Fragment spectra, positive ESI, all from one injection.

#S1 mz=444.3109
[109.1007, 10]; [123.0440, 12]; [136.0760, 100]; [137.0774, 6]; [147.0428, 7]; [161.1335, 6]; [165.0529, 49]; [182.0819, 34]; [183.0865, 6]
[M+H]+ of FA 18:2 amide of tyrosine, C27H41NO4; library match, given at the level the spectrum supports. Belongs to N-acyl amide. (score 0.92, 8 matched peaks). RT 471 s.
Fragment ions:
- 109.1007: C8H13+
- 123.0440: C7H7O2+
- 136.0760: C8H10NO+
- 182.0819: C9H12NO3+

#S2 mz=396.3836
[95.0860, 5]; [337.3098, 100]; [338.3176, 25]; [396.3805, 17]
Composition C25H50NO2+; not identified further. Estimated probability 0.99. RT 520 s.
Fragment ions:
- 95.0860: C7H11+
- 337.3098: C22H41O2+ (C3H9N lost)
- 396.3805: precursor

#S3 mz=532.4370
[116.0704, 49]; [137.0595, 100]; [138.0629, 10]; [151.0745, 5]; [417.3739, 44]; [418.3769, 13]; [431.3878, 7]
Tentative composition C33H58NO4+. Estimated probability 0.60. RT 572 s.
Fragment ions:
- 116.0704: C5H10NO2+
- 137.0595: C8H9O2+
- 417.3739: C28H49O2+
- 431.3878: C29H51O2+

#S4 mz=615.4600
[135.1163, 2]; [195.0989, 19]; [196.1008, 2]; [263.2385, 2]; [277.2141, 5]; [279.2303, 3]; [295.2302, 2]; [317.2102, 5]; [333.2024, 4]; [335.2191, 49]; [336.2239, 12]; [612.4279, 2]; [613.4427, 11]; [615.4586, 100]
Ion C36H64NaO6+, likely [M+Na]+ of C36H64O6; structure open. Likely class: Fatty Acyls. Estimated probability 0.92. RT 584 s.
Fragment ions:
- 135.1163: C10H15+
- 195.0989: C9H16NaO3+
- 277.2141: C16H30NaO2+
- 279.2303: C16H32NaO2+
- 317.2102: C18H30NaO3+
- 335.2191: C18H32NaO4+
- 615.4586: precursor

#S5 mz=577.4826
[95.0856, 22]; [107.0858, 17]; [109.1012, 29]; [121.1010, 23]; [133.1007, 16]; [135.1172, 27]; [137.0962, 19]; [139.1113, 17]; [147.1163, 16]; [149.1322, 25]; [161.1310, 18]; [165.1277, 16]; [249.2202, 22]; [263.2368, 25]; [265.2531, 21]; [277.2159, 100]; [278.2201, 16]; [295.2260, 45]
Composition C36H65O5+; not identified further. Estimated probability 0.98. RT 586 s.
Fragment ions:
- 95.0856: C7H11+
- 107.0858: C8H11+
- 109.1012: C8H13+
- 121.1010: C9H13+
- 133.1007: C10H13+
- 135.1172: C10H15+
- 137.0962: C9H13O+
- 139.1113: C9H15O+
- 147.1163: C11H15+
- 149.1322: C11H17+
- 165.1277: C11H17O+
- 263.2368: C18H31O+
- 265.2531: C18H33O+
- 277.2159: C18H29O2+
- 295.2260: C18H31O3+

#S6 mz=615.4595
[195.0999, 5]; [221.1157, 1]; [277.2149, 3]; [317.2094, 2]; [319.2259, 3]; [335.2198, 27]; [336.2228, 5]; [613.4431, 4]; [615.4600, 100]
Ion C36H64NaO6+, likely [M+Na]+ of C36H64O6; structure open. Likely class: Fatty Acyls. Estimated probability 0.96. RT 586 s.
Fragment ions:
- 195.0999: C9H16NaO3+
- 221.1157: C11H18NaO3+
- 277.2149: C16H30NaO2+
- 317.2094: C18H30NaO3+
- 319.2259: C18H32NaO3+
- 335.2198: C18H32NaO4+
- 615.4600: precursor

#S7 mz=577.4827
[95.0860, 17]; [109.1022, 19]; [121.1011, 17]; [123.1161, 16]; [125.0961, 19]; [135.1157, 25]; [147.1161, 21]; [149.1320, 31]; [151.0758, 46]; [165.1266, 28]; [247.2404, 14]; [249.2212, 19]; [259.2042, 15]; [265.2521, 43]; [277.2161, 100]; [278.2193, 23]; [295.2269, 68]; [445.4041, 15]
Composition C36H65O5+; not identified further. Estimated probability 0.98. RT 590 s.
Fragment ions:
- 95.0860: C7H11+
- 109.1022: C8H13+
- 121.1011: C9H13+
- 123.1161: C9H15+
- 125.0961: C8H13O+
- 147.1161: C11H15+
- 149.1320: C11H17+
- 151.0758: C9H11O2+
- 165.1266: C11H17O+
- 249.2212: C17H29O+
- 265.2521: C18H33O+
- 277.2161: C18H29O2+
- 295.2269: C18H31O3+
- 445.4041: C30H53O2+

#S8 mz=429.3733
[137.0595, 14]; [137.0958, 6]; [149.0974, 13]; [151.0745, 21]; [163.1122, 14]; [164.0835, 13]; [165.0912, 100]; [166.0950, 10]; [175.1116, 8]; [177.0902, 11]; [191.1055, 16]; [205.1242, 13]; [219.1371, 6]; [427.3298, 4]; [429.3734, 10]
Composition C29H49O2+; not identified further. Estimated probability 0.99. RT 593 s.
Fragment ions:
- 137.0595: C8H9O2+
- 137.0958: C9H13O+
- 163.1122: C11H15O+
- 164.0835: C10H12O2+•
- 165.0912: C10H13O2+
- 175.1116: C12H15O+
- 429.3734: precursor

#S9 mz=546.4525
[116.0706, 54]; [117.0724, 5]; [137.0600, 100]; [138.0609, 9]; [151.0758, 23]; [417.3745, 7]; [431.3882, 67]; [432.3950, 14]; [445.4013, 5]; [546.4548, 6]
Composition C34H60NO4+; not identified further. Estimated probability 0.94. RT 595 s.
Fragment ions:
- 116.0706: C5H10NO2+
- 137.0600: C8H9O2+
- 151.0758: C9H11O2+
- 417.3745: C28H49O2+
- 431.3882: C29H51O2+
- 546.4548: precursor

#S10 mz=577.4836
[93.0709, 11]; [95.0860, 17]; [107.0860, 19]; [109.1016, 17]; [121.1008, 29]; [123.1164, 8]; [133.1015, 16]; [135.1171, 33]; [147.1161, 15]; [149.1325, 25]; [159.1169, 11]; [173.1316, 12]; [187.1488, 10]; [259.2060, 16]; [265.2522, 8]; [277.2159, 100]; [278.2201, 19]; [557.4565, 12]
Composition C36H65O5+; not identified further. Estimated probability 0.98. RT 601 s.
Fragment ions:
- 93.0709: C7H9+
- 95.0860: C7H11+
- 107.0860: C8H11+
- 109.1016: C8H13+
- 121.1008: C9H13+
- 123.1164: C9H15+
- 133.1015: C10H13+
- 135.1171: C10H15+
- 147.1161: C11H15+
- 149.1325: C11H17+
- 159.1169: C12H15+
- 187.1488: C14H19+
- 259.2060: C18H27O+
- 265.2522: C18H33O+
- 277.2159: C18H29O2+

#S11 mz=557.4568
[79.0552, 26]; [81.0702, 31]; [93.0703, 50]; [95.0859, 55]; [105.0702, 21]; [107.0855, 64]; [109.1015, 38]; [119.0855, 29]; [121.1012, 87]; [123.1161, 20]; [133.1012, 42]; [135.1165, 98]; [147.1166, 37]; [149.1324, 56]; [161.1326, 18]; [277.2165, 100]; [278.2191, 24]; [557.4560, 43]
Composition C36H61O4+; not identified further. Likely class: Fatty Acyls. Estimated probability 1.00. RT 601 s.
Fragment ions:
- 79.0552: C6H7+
- 81.0702: C6H9+
- 93.0703: C7H9+
- 95.0859: C7H11+
- 105.0702: C8H9+
- 107.0855: C8H11+
- 109.1015: C8H13+
- 119.0855: C9H11+
- 121.1012: C9H13+
- 123.1161: C9H15+
- 133.1012: C10H13+
- 135.1165: C10H15+
- 147.1166: C11H15+
- 149.1324: C11H17+
- 161.1326: C12H17+
- 277.2165: C18H29O2+
- 557.4560: precursor

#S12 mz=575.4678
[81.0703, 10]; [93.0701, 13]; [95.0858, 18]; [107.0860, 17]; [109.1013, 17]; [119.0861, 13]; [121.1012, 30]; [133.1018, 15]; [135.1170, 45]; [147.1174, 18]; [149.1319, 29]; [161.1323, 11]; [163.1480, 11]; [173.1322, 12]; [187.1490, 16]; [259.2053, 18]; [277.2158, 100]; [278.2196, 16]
Tentative composition C36H63O5+. Estimated probability 0.69. RT 602 s.
Fragment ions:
- 81.0703: C6H9+
- 93.0701: C7H9+
- 95.0858: C7H11+
- 107.0860: C8H11+
- 109.1013: C8H13+
- 119.0861: C9H11+
- 121.1012: C9H13+
- 133.1018: C10H13+
- 135.1170: C10H15+
- 147.1174: C11H15+
- 149.1319: C11H17+
- 161.1323: C12H17+
- 163.1480: C12H19+
- 173.1322: C13H17+
- 187.1490: C14H19+
- 259.2053: C18H27O+
- 277.2158: C18H29O2+

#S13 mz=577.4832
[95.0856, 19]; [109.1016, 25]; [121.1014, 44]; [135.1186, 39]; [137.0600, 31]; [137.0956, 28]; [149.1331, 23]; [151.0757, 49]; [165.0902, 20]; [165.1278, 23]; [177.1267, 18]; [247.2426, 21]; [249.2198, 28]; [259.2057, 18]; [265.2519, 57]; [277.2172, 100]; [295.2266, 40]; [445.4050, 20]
Composition C36H65O5+; not identified further. Estimated probability 0.98. RT 608 s.
Fragment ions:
- 95.0856: C7H11+
- 109.1016: C8H13+
- 121.1014: C9H13+
- 137.0600: C8H9O2+
- 137.0956: C9H13O+
- 149.1331: C11H17+
- 151.0757: C9H11O2+
- 165.0902: C10H13O2+
- 165.1278: C11H17O+
- 177.1267: C12H17O+
- 247.2426: C18H31+
- 259.2057: C18H27O+
- 265.2519: C18H33O+
- 277.2172: C18H29O2+
- 295.2266: C18H31O3+
- 445.4050: C30H53O2+

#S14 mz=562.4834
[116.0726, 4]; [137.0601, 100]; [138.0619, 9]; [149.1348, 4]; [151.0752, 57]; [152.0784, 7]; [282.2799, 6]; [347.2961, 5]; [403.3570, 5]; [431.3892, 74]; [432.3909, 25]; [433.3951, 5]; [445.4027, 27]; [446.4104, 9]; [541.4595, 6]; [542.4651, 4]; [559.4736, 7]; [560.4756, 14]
Composition C35H64NO4+; not identified further. Estimated probability 0.93. RT 608 s.
Fragment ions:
- 137.0601: C8H9O2+
- 151.0752: C9H11O2+
- 282.2799: C18H36NO+
- 403.3570: C27H47O2+
- 431.3892: C29H51O2+

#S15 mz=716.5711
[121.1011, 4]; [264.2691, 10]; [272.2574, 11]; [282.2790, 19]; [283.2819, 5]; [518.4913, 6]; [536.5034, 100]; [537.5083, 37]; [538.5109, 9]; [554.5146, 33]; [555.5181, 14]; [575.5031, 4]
Ion C40H78NO9+, likely [M+H]+ of C40H77NO9; structure open. Likely class: Sphingolipids. Estimated probability 0.99. RT 609 s.
Fragment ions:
- 121.1011: C9H13+
- 264.2691: C18H34N+
- 282.2790: C18H36NO+
- 536.5034: C34H66NO3+
- 554.5146: C34H68NO4+
- 575.5031: C37H67O4+

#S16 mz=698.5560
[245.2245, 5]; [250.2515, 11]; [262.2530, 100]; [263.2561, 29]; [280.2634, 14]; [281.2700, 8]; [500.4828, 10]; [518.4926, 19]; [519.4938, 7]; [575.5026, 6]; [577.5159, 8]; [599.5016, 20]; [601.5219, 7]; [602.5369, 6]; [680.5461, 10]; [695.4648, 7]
Ion C40H76NO8+, likely [M+H]+ of C40H75NO8; structure open. Likely class: Sphingolipids. Estimated probability 0.96. RT 612 s.
Fragment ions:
- 262.2530: C18H32N+
- 280.2634: C18H34NO+
- 500.4828: C34H62NO+
- 518.4926: C34H64NO2+
- 575.5026: C37H67O4+
- 601.5219: C39H69O4+ (CH7NO4 lost)
- 602.5369: C35H72NO6+ (C5H4O2 lost)
- 680.5461: C40H74NO7+ (H2O lost)

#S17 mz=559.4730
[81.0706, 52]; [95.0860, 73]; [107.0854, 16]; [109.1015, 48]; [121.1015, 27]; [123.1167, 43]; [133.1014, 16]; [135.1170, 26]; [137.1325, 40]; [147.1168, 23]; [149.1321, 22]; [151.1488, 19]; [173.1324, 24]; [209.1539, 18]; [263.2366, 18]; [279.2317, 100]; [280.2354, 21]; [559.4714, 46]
Composition C36H63O4+; not identified further. Likely class: Fatty Acyls. Estimated probability 0.91. RT 615 s.
Fragment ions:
- 81.0706: C6H9+
- 95.0860: C7H11+
- 107.0854: C8H11+
- 109.1015: C8H13+
- 121.1015: C9H13+
- 123.1167: C9H15+
- 133.1014: C10H13+
- 135.1170: C10H15+
- 137.1325: C10H17+
- 147.1168: C11H15+
- 149.1321: C11H17+
- 151.1488: C11H19+
- 173.1324: C13H17+
- 209.1539: C13H21O2+
- 263.2366: C18H31O+
- 279.2317: C18H31O2+
- 559.4714: precursor

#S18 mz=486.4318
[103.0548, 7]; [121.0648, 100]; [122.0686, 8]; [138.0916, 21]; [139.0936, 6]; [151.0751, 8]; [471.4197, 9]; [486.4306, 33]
Ion C32H56NO2+, likely [M+H]+ of C32H55NO2; structure open. Likely class: Phenols. Estimated probability 0.96. RT 618 s.
Fragment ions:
- 103.0548: C8H7+
- 121.0648: C8H9O+
- 138.0916: C8H12NO+
- 151.0751: C9H11O2+
- 486.4306: precursor

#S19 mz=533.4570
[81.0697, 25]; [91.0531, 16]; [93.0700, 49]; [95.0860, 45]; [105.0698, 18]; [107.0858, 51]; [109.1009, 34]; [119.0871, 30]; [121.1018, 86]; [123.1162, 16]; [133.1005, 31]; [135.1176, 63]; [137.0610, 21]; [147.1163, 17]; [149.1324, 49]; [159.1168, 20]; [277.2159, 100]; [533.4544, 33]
Composition C34H61O4+; not identified further. Likely class: Fatty Acyls. Estimated probability 0.97. RT 619 s.
Fragment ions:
- 81.0697: C6H9+
- 93.0700: C7H9+
- 95.0860: C7H11+
- 105.0698: C8H9+
- 107.0858: C8H11+
- 109.1009: C8H13+
- 121.1018: C9H13+
- 123.1162: C9H15+
- 133.1005: C10H13+
- 135.1176: C10H15+
- 147.1163: C11H15+
- 149.1324: C11H17+
- 159.1168: C12H15+
- 277.2159: C18H29O2+
- 533.4544: precursor

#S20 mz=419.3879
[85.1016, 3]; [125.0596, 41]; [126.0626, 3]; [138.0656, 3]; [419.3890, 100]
Ion C28H51O2+, likely [M+H]+ of C28H50O2; structure open. Estimated probability 0.94. RT 631 s.
Candidates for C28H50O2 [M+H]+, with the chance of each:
- CCCCCCCCCCCCCCCCCCCCCc1cc(O)cc(OC)c1: 0.21
- 5-henicosyl-2-methylbenzene-1,3-diol, CCCCCCCCCCCCCCCCCCCCCc1cc(O)c(C)c(O)c1: 0.20
- none of these: 0.59
Fragment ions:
- 85.1016: C6H13+
- 125.0596: C7H9O2+
- 419.3890: precursor

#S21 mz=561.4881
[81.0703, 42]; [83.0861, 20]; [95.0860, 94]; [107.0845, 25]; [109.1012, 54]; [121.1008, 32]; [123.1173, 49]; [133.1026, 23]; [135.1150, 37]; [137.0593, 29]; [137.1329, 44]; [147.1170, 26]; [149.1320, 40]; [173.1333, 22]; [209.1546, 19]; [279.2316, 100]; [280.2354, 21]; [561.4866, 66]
Composition C36H65O4+; not identified further. Likely class: Fatty Acyls. Estimated probability 1.00. RT 637 s.
Fragment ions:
- 81.0703: C6H9+
- 83.0861: C6H11+
- 95.0860: C7H11+
- 109.1012: C8H13+
- 121.1008: C9H13+
- 123.1173: C9H15+
- 137.0593: C8H9O2+
- 137.1329: C10H17+
- 147.1170: C11H15+
- 149.1320: C11H17+
- 173.1333: C13H17+
- 209.1546: C13H21O2+
- 279.2316: C18H31O2+
- 561.4866: precursor

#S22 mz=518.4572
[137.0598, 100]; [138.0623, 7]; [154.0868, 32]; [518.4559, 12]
[M+H]+ of C33H59NO3; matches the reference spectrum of CCCCCCCCCCCCCCCCCCCCCCCCC(=O)NCCc1ccc(O)c(O)c1. Branching and double-bond position are not determined by this spectrum. RT 643 s.
Fragment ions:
- 137.0598: C8H9O2+
- 154.0868: C8H12NO2+
- 518.4559: precursor

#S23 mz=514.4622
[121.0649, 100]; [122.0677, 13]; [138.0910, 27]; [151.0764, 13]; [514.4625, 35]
FA 26:1 amide of tyramine, C34H59NO2, [M+H]+ (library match). Class: N-acyl amide. RT 649 s.
Fragment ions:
- 121.0649: C8H9O+
- 138.0910: C8H12NO+
- 514.4625: precursor

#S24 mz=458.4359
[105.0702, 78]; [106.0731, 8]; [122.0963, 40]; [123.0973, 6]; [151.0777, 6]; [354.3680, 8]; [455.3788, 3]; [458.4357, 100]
Ion C31H56NO+, likely [M+H]+ of C31H55NO; structure open. Likely class: Fatty Acyls. Estimated probability 0.98. RT 673 s.
Candidates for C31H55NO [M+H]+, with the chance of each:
- CCCCCCCCCCCCCCCCCCCCCCC(=O)NCCc1ccccc1 (in silico): 0.17
- none of these: 0.83
Fragment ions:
- 105.0702: C8H9+
- 122.0963: C8H12N+
- 458.4357: precursor

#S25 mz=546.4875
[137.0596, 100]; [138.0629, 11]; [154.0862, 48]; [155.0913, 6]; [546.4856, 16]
Level 2: C35H63NO3 | [M+H]+ | C(Cc1ccc(O)c(O)c1)NC(=O)CCCCCCCCCCCCCCCCCCCCCCCCCC Branching and double-bond position are not determined by this spectrum. RT 675 s.
Fragment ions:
- 137.0596: C8H9O2+
- 154.0862: C8H12NO2+
- 546.4856: precursor

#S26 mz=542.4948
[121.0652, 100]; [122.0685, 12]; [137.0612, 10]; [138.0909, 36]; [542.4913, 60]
Composition C36H64NO2+; not identified further. Likely class: Phenols. Estimated probability 1.00. RT 678 s.
Fragment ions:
- 121.0652: C8H9O+
- 138.0909: C8H12NO+
- 542.4913: precursor

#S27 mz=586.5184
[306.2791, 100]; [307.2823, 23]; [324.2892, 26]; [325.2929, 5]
Ion C38H68NO3+, likely [M+H]+ of C38H67NO3; structure open. Likely class: Fatty Acyls. Estimated probability 0.94. RT 680 s.
Candidates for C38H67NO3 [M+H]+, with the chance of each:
- CCCCCC=CCC=CCCCCCCCC(=O)NCCOC(=O)CCCCCCCC=CCC=CCCCCC (in silico): 0.18
- CCCCCC=CCC=CCCCCCCCC(=O)N(CCO)C(=O)CCCCCCCC=CCC=CCCCCC: 0.04
- none of these: 0.78
Fragment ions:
- 306.2791: C20H36NO+
- 324.2892: C20H38NO2+

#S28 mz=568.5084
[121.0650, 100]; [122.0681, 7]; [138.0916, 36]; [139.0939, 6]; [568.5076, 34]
Composition C38H66NO2+; not identified further. Likely class: Phenols. Estimated probability 1.00. RT 685 s.
Fragment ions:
- 121.0650: C8H9O+
- 138.0916: C8H12NO+
- 568.5076: precursor

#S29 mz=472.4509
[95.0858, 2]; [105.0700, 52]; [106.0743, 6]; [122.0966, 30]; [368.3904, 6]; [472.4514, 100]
Ion C32H58NO+, likely [M+H]+ of C32H57NO; structure open. Likely class: Fatty Acyls. Estimated probability 0.99. RT 690 s.
Candidates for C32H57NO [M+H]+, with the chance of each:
- N-(2-phenylethyl) tetracosanamide, CCCCCCCCCCCCCCCCCCCCCCCC(=O)NCCc1ccccc1: 0.50
- none of these: 0.50
Fragment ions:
- 95.0858: C7H11+
- 105.0700: C8H9+
- 122.0966: C8H12N+
- 368.3904: C24H50NO+
- 472.4514: precursor

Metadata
Source given for the study: food metagenome
Instrument: maXis
Sample: extract: ethanol-water (19:1); material: Quinoa_raw; setting: solid material, frozen; method: C18 reverse phase UHPLC, ESI positive, Bruker maXis impact HD; food category: food_source_plant
Title: GFOP - Food - Beverage - Data set 1
